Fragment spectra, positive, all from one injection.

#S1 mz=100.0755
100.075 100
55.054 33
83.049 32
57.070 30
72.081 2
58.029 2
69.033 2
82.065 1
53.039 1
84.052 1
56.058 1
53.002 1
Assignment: The ion is C5H10NO+. (p = 1.00). Retention 212 s.
Peak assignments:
55.054 C4H7+ (CH3NO lost)
57.070 C4H9+ (HNCO lost)
58.029 C2H4NO+ (C3H6 lost)
69.033 C4H5O+ (CH5N lost)
72.081 C4H10N+ (CO lost)
83.049 C5H7O+ (NH3 lost)
100.075 C5H10NO+ (precursor)

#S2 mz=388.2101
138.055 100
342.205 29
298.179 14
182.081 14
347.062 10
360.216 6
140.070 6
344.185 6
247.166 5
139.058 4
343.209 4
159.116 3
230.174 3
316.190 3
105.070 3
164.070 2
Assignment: The ion is C22H30NO5+. (p = 0.94). Retention 213 s.
Peak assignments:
138.055 C7H8NO2+
140.070 C7H10NO2+
182.081 C9H12NO3+
298.179 C19H24NO2+ (C3H6O3 lost)
342.205 C21H28NO3+ (CH2O2 lost)
344.185 C20H26NO4+ (C2H4O lost)
360.216 C21H30NO4+ (CO lost)

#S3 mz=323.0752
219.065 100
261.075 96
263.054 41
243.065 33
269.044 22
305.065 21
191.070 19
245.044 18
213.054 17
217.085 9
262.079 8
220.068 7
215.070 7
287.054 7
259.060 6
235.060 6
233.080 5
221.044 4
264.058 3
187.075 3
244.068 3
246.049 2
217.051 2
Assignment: The ion is C15H15O8+. (p = 1.00). Retention 214 s.
Peak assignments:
191.070 C11H11O3+
213.054 C13H9O3+
215.070 C13H11O3+
217.085 C13H13O3+
219.065 C12H11O4+
233.080 C13H13O4+ (C2H2O4 lost)
235.060 C12H11O5+ (C3H4O3 lost)
243.065 C14H11O4+ (CH4O4 lost)
245.044 C13H9O5+ (C2H6O3 lost)
259.060 C14H11O5+ (CH2O2 + H2O lost)
261.075 C14H13O5+ (CH2O3 lost)
263.054 C13H11O6+ (C2H4O2 lost)
269.044 C15H9O5+ (3 H2O lost)
287.054 C15H11O6+ (2 H2O lost)
305.065 C15H13O7+ (H2O lost)

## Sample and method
Species: Alternaria
Instrument: Q Exactive
Preparation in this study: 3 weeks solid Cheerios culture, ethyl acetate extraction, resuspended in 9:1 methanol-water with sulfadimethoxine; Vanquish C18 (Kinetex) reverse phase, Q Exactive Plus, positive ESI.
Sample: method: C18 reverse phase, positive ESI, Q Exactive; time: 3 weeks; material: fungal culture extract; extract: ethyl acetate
Dataset: Chemical and Genetic Fungal Diversity
